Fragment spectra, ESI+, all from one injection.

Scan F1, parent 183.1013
81.0706;22 = C6H9+,
93.0705;38 = C7H9+ (loss of C3H6O3),
95.0861;100 = C7H11+ (loss of C3H4O3),
109.1017;28 = C8H13+ (loss of C2H2O3),
119.0859;53 = C9H11+ (loss of CH2O2 + H2O),
123.0446;22 = C7H7O2+ (loss of C3H8O),
123.0808;74 = C8H11O+ (loss of C2H4O2),
137.0964;68 = C9H13O+ (loss of CH2O2),
165.0913;34 = C10H13O2+ (loss of H2O),
183.1020;36 = C10H15O3+ precursor
Which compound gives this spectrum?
The ion is C10H15O3+. Retention time: 10.3 min.

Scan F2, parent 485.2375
119.0859;13 = C9H11+,
133.1014;3,
161.0963;12 = C11H13O+,
165.0912;49 = C10H13O2+,
179.1069;100 = C11H15O2+,
189.0913;15 = C12H13O2+,
197.1174;3,
207.1018;31 = C12H15O3+,
225.1121;57 = C12H17O4+,
243.1230;4 = C12H19O5+
Best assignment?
The ion is C24H37O10+. Retention time: 10.3 min.

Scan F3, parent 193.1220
91.0548;14 = C7H7+,
105.0704;13 = C8H9+ (loss of C4H8O2),
107.0860;6 = C8H11+ (loss of C4H6O2),
119.0859;7 = C9H11+ (loss of C3H6O2),
131.0859;8 = C10H11+ (loss of C2H6O2),
133.1014;100 = C10H13+ (loss of C2H4O2),
147.0637;10,
147.1171;15 = C11H15+ (loss of CH2O2),
175.1120;10 = C12H15O+ (loss of H2O),
193.1227;18 = C12H17O2+ precursor
What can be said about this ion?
The ion is C12H17O2+. Retention time: 10.3 min.

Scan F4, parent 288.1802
62.0610;80 = C2H8NO+,
111.0446;17 = C6H7O2+,
163.1121;20 = C11H15O+,
181.1228;21 = C11H17O2+,
191.1073;18 = C12H15O2+ (loss of C2H11NO3),
217.1222;22 = C14H17O2+ (loss of H9NO3),
235.1351;20 = C14H19O3+ (loss of 2 H2O + NH3),
252.1597;100 = C14H22NO3+ (loss of 2 H2O),
253.1415;18,
270.1705;80 = C14H24NO4+ (loss of H2O)
What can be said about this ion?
Likely formula C14H25NO5 ([M+H]+, ion C14H26NO5+). Retention time: 10.3 min.
Candidates for C14H25NO5 [M+H]+, with the chance of each: 15% O=C(O)CCCCCCCC(=O)CCC(=O)NCCO; 85% not listed

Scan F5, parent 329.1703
70.0659;95 = C4H8N+,
86.0971;8 = C5H12N+,
98.9848;8,
116.0711;34 = C5H10NO2+,
154.1229;5 = C9H16NO+,
170.0815;100 = C8H12NO3+,
186.1129;8 = C9H16NO3+,
190.0326;5,
198.0766;71 = C9H12NO4+,
311.1610;10 = C15H23N2O5+ (loss of H2O)
Best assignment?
Likely formula C15H24N2O6 ([M+H]+, ion C15H25N2O6+). Class: Carboxylic acids and derivatives. Retention time: 10.2 min.

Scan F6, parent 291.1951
81.0706;33 = C6H9+,
107.0860;23 = C8H11+,
109.0652;76 = C7H9O+,
131.0858;33 = C10H11+,
135.0806;100 = C9H11O+,
145.1013;27 = C11H13+,
161.0963;24 = C11H13O+,
217.1590;42 = C15H21O+ (loss of C3H6O2),
273.1853;31 = C18H25O2+ (loss of H2O),
291.1937;27 = C18H27O3+ precursor
Identity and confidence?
The ion is C18H27O3+. Retention time: 10.2 min.

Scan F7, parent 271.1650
70.0659;45 = C4H8N+,
112.0761;100 = C6H10NO+,
126.0917;20 = C7H12NO+,
140.0708;47 = C7H10NO2+,
154.0865;8 = C8H12NO2+,
189.1278;6,
193.1228;6 = C12H17O2+ (loss of CH6N2O2),
211.1330;6 = C12H19O3+ (loss of CH4N2O),
235.1460;14 = C13H19N2O2+ (loss of 2 H2O),
253.1561;6 = C13H21N2O3+ (loss of H2O)
Annotation?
Likely formula C13H22N2O4 ([M+H]+, ion C13H23N2O4+). Class: Carboxylic acids and derivatives. Retention time: 10.3 min.

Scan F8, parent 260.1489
119.0859;23 = C9H11+,
125.0600;6 = C7H9O2+,
133.1014;6 = C10H13+,
161.0963;26 = C11H13O+ (loss of CH9NO4),
165.0912;44 = C10H13O2+ (loss of C2H9NO3),
179.1069;100 = C11H15O2+ (loss of CH7NO3),
189.0914;21 = C12H13O2+ (loss of H9NO3),
207.1019;57 = C12H15O3+ (loss of 2 H2O + NH3),
225.1124;42 = C12H17O4+ (loss of H2O + NH3),
243.1228;8 = C12H19O5+ (loss of NH3)
What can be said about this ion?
The ion is C12H22NO5+. Retention time: 10.3 min.

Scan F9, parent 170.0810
110.0604;31 = C6H8NO+ (loss of C2H4O2),
124.0759;3,
152.0706;100 = C8H10NO2+ (loss of H2O),
170.0811;35 = C8H12NO3+ precursor
Which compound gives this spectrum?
The ion is C8H12NO3+. Retention time: 10.2 min.

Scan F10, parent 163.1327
55.0552;31 = C4H7+,
57.0708;58 = C4H9+,
73.0656;44 = C4H9O+ (loss of C4H10O2),
89.0604;100 = C4H9O2+ (loss of C4H10O),
91.0548;27,
107.0707;25 = C4H11O3+ (loss of C4H8),
107.0861;23,
117.0703;29,
121.0652;26,
131.0494;38
Annotation?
The ion is C8H19O3+. Retention time: 10.2 min.
Candidates for C8H18O3 [M+H]+, with the chance of each: 8% Diethylene glycol diethyl ether, CCOCCOCCOCC; 7% CC(O)CCOCCC(C)O; 85% not listed

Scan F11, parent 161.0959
91.0548;58 = C7H7+ (loss of C4H6O),
97.1017;22,
105.0703;31 = C8H9+ (loss of C3H4O),
117.0703;46 = C9H9+ (loss of C2H4O),
119.0859;59 = C9H11+ (loss of C2H2O),
125.0964;14,
133.0651;14 = C9H9O+ (loss of C2H4),
133.1014;41 = C10H13+ (loss of CO),
143.0857;12 = C11H11+ (loss of H2O),
161.0963;100 = C11H13O+ precursor
Identity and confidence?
The ion is C11H13O+. Possibly an in-source product of F6. Retention time: 10.3 min.

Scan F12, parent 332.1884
100.0399;38,
146.0451;100,
173.1329;34 = C13H17+,
191.1435;21 = C13H19O+,
201.1278;29 = C14H17O+,
209.1540;19 = C13H21O2+,
219.1384;60 = C14H19O2+,
225.0761;27,
237.1488;32 = C14H21O3+ (loss of C2H9NOS),
255.1596;32 = C14H23O4+ (loss of C2H7NS)
Annotation?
The ion is C16H30NO4S+. Retention time: 10.3 min.

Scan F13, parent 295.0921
88.0399;14 = C3H6NO2+,
94.0657;16 = C6H8N+,
100.0762;100 = C5H10NO+,
118.0867;10,
120.0811;9 = C8H10N+,
137.0599;18 = C8H9O2+,
146.0602;30 = C9H8NO+,
174.0400;12 = C6H8NO5+,
174.0554;21 = C10H8NO2+,
179.0706;9 = C10H11O3+
Identity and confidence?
Likely formula C13H14N2O6 ([M+H]+, ion C13H15N2O6+). Retention time: 10.2 min.

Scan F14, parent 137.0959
67.0551;33 = C5H7+ (loss of C4H6O),
79.0550;16 = C6H7+ (loss of C3H6O),
81.0706;100 = C6H9+ (loss of C3H4O),
91.0549;32 = C7H7+ (loss of C2H6O),
93.0705;43 = C7H9+ (loss of C2H4O),
95.0497;17 = C6H7O+ (loss of C3H6),
95.0861;60 = C7H11+ (loss of C2H2O),
109.0653;34 = C7H9O+ (loss of C2H4),
109.1017;31 = C8H13+ (loss of CO),
137.0965;44 = C9H13O+ precursor
What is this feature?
The ion is C9H13O+. Retention time: 10.2 min.

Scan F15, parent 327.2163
57.0344;30 = C3H5O+,
81.0706;28 = C6H9+,
93.0705;29 = C7H9+,
95.0861;100 = C7H11+,
97.1018;25 = C7H13+,
107.0860;21 = C8H11+,
123.0808;62 = C8H11O+,
125.0965;39 = C8H13O+,
189.1126;28,
221.1540;56
Which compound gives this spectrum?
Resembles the [M+H-H2O]+ spectrum of FA 18:3;O2 (m/z 293.2111); the precursor differs by +H2O2. Ion formula C18H31O5+. The formula is firmer than the structure. Retention time: 10.2 min.

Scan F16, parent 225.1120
91.0548;13 = C7H7+,
107.0859;13 = C8H11+,
119.0858;100 = C9H11+,
125.0600;17 = C7H9O2+,
133.1014;31 = C10H13+ (loss of C2H4O4),
137.0962;33 = C9H13O+ (loss of C3H4O3),
161.0962;63 = C11H13O+ (loss of CH2O2 + H2O),
165.0912;29 = C10H13O2+ (loss of C2H4O2),
179.1068;42 = C11H15O2+ (loss of CH2O2),
189.0913;17 = C12H13O2+ (loss of 2 H2O)
What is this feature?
The ion is C12H17O4+. Retention time: 10.3 min.

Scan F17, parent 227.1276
85.0654;40 = C5H9O+,
121.1015;100 = C9H13+,
131.0858;23 = C10H11+ (loss of C2H8O4),
149.0963;33 = C10H13O+ (loss of C2H6O3),
163.1120;42 = C11H15O+ (loss of CH2O2 + H2O),
167.0705;23 = C9H11O3+ (loss of C3H8O),
167.1069;22 = C10H15O2+ (loss of C2H4O2),
181.1227;23 = C11H17O2+ (loss of CH2O2),
191.1069;73 = C12H15O2+ (loss of 2 H2O),
209.1176;37 = C12H17O3+ (loss of H2O)
What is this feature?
The ion is C12H19O4+. Retention time: 10.3 min.

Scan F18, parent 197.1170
95.0861;16 = C7H11+,
107.0860;23 = C8H11+ (loss of C3H6O3),
119.0859;100 = C9H11+ (loss of C2H6O3),
123.0808;17 = C8H11O+ (loss of C3H6O2),
133.1015;33 = C10H13+ (loss of CH2O2 + H2O),
137.0963;96 = C9H13O+ (loss of C2H4O2),
139.0756;18 = C8H11O2+ (loss of C3H6O),
161.0963;23 = C11H13O+ (loss of 2 H2O),
179.1070;60 = C11H15O2+ (loss of H2O),
197.1162;19 = C11H17O3+ precursor
Best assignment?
The ion is C11H17O3+. Retention time: 10.3 min.

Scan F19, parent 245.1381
107.0860;32 = C8H11+,
121.1015;100 = C9H13+,
135.1171;34 = C10H15+,
139.1120;40 = C9H15O+,
163.1123;59 = C11H15O+ (loss of CH6O4),
163.1483;72,
191.1077;35 = C12H15O2+ (loss of 3 H2O),
209.1539;36,
227.1281;34 = C12H19O4+ (loss of H2O),
245.1386;48 = C12H21O5+ precursor
Annotation?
C12H21O5+ fits the precursor and fragments; [M+H]+ of C12H20O5. Structure not assigned. Retention time: 10.3 min.

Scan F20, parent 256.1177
134.0967;52 = C9H12N+,
152.1072;46 = C9H14NO+,
163.0754;10 = C10H11O2+ (loss of C2H7NO3),
164.1071;13 = C10H14NO+ (loss of C2H4O4),
181.0978;19,
192.1020;16 = C11H14NO2+ (loss of CH2O2 + H2O),
198.1128;100 = C10H16NO3+ (loss of C2H2O2),
210.1128;67 = C11H16NO3+ (loss of CH2O2),
238.1076;20 = C12H16NO4+ (loss of H2O),
256.1148;16
Annotation?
Likely formula C12H17NO5 ([M+H]+, ion C12H18NO5+). Retention time: 10.3 min.

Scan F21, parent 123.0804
55.0552;2 = C4H7+ (loss of C4H4O),
67.0551;17 = C5H7+ (loss of C3H4O),
79.0550;29 = C6H7+ (loss of C2H4O),
81.0706;29 = C6H9+ (loss of C2H2O),
95.0497;57 = C6H7O+ (loss of C2H4),
95.0861;16 = C7H11+ (loss of CO),
96.0449;3,
105.0341;6,
105.0450;4,
123.0808;100 = C8H11O+ precursor
Identity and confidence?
The ion is C8H11O+. Possibly an in-source product of F18. Retention time: 10.3 min.

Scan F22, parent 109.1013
53.0395;5 = C4H5+ (loss of C4H8),
55.0552;8 = C4H7+ (loss of C4H6),
65.0394;5 = C5H5+ (loss of C3H8),
67.0551;100 = C5H7+ (loss of C3H6),
79.0550;16 = C6H7+ (loss of C2H6),
81.0342;49,
81.0706;47 = C6H9+ (loss of C2H4),
87.0047;15,
88.0049;6,
109.1016;85 = C8H13+ precursor
Identity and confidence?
The ion is C8H13+. Retention time: 10.2 min.

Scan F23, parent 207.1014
91.0548;13 = C7H7+,
105.0704;11 = C8H9+,
119.0859;43 = C9H11+ (loss of C3H4O3),
125.0600;24 = C7H9O2+ (loss of C5H6O),
133.1014;26 = C10H13+ (loss of C2H2O3),
147.0806;13 = C10H11O+ (loss of C2H4O2),
161.0962;100 = C11H13O+ (loss of CH2O2),
179.1069;27 = C11H15O2+ (loss of CO),
189.0913;40 = C12H13O2+ (loss of H2O),
207.1017;33 = C12H15O3+ precursor
Best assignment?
The ion is C12H15O3+. Retention time: 10.3 min.

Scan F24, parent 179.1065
91.0548;14 = C7H7+ (loss of C4H8O2),
105.0704;4 = C8H9+ (loss of C3H6O2),
117.0703;6 = C9H9+ (loss of C2H6O2),
119.0858;100 = C9H11+ (loss of C2H4O2),
120.0891;2,
133.1014;30 = C10H13+ (loss of CH2O2),
137.0599;4 = C8H9O2+ (loss of C3H6),
137.0963;13 = C9H13O+ (loss of C2H2O),
161.0963;20 = C11H13O+ (loss of H2O),
179.1068;36 = C11H15O2+ precursor
Annotation?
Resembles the [M+H-H2O]+ spectrum of 3-hydroxy-4,6-nonadienoic acid (CCC=CC=CC(O)CC(=O)O, m/z 153.0910); the precursor differs by +C2H2. That gives C11H15O2+. Most simply C2H2 more (two carbons and a double bond), position undetermined. The formula is firmer than the structure. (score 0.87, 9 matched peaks) May be an in-source fragment of F18. Retention time: 10.3 min.

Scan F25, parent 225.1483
91.0547;9 = C7H7+,
119.0857;100 = C9H11+,
125.0598;8 = C7H9O2+,
133.1012;25 = C10H13+ (loss of C3H8O3),
137.0960;30 = C9H13O+ (loss of C4H8O2),
147.0804;10 = C10H11O+ (loss of C3H10O2),
161.0960;46 = C11H13O+ (loss of C2H8O2),
165.0909;46 = C10H13O2+ (loss of C3H8O),
179.1066;60 = C11H15O2+ (loss of C2H6O),
189.0910;11
What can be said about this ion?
The ion is C13H21O3+. Retention time: 10.3 min.

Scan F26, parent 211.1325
69.0707;11 = C5H9+ (piece *CC=CCC),
93.0705;12 = C7H9+,
105.0704;10 = C8H9+,
133.1014;100 = C10H13+ (loss of C2H6O3),
147.1171;27 = C11H15+ (loss of CH2O2 + H2O),
151.1119;77 = C10H15O+ (piece *C1CCC(=O)C1CC=CCC),
155.0704;21 = C8H11O3+ (piece *CC1C(=O)CCC1CC(=O)O),
175.1121;14 = C12H15O+ (loss of 2 H2O),
193.1227;32 = C12H17O2+ (loss of H2O),
211.1331;17 = C12H19O3+ precursor
Identity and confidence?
C12H18O3, seen as [M+H]+. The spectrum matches Jasmonic acid, CCC=CCC1C(=O)CCC1CC(=O)O (MSI level 2). Retention time: 10.3 min.

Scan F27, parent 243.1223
91.0546;5 = C7H7+,
119.0857;61 = C9H11+,
133.1013;14 = C10H13+,
137.0961;17 = C9H13O+,
147.0805;8 = C10H11O+ (loss of C2H8O4),
161.0961;38 = C11H13O+ (loss of CH6O4),
165.0910;65 = C10H13O2+ (loss of C2H6O3),
179.1067;100 = C11H15O2+ (loss of CH2O2 + H2O),
189.0911;16 = C12H13O2+ (loss of 3 H2O),
207.1017;13 = C12H15O3+ (loss of 2 H2O)
Which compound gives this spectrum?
The ion is C12H19O5+. Retention time: 10.3 min.

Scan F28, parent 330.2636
71.0864;54 = C5H11+,
72.0816;56 = C4H10N+,
81.0707;25 = C6H9+,
86.0608;56 = C4H8NO+,
97.1018;63 = C7H13+,
99.0810;60 = C6H11O+,
107.0861;25 = C8H11+,
125.0965;100 = C8H13O+,
171.1140;29,
189.1127;43 = C9H17O4+
Best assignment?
The ion is C18H36NO4+. Retention time: 10.2 min.

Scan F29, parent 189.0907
91.0549;18 = C7H7+ (loss of C5H6O2),
105.0704;9 = C8H9+ (loss of C4H4O2),
117.0704;14 = C9H9+ (loss of C3H4O2),
133.1016;18 = C10H13+ (loss of C2O2),
143.0859;20 = C11H11+ (loss of CH2O2),
145.1015;10 = C11H13+ (loss of CO2),
147.0807;9 = C10H11O+ (loss of C2H2O),
161.0964;100 = C11H13O+ (loss of CO),
162.0552;14,
189.0913;55 = C12H13O2+ precursor
What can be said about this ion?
The ion is C12H13O2+. Retention time: 10.3 min.

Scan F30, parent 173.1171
67.0551;44 = C5H7+,
71.0499;33 = C4H7O+,
95.0861;61 = C7H11+ (loss of C2H6O3),
97.0653;35 = C6H9O+ (loss of C3H8O2),
109.1016;100 = C8H13+ (loss of CH2O2 + H2O),
111.0809;33 = C7H11O+ (loss of C2H6O2),
127.0757;24 = C7H11O2+ (loss of C2H6O),
137.0963;45 = C9H13O+ (loss of 2 H2O),
146.0602;53,
155.1068;59 = C9H15O2+ (loss of H2O)
Annotation?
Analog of gamma-Decalactone (CCCCCCC1CCC(=O)O1); mass difference +1.9793, +O -CH2. Formula C9H16O3, [M+H]+. The scaffold is a hypothesis. Retention time: 10.3 min.

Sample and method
Species: Mus musculus
Mass spectrometer: Q-Exactive
Study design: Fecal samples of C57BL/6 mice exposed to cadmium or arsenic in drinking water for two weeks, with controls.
Sample metadata: medium: drinking water; strain: C57BL/6; time: 2 weeks exposure; material: feces; method: nanoLC Q-Exactive positive DDA
Title: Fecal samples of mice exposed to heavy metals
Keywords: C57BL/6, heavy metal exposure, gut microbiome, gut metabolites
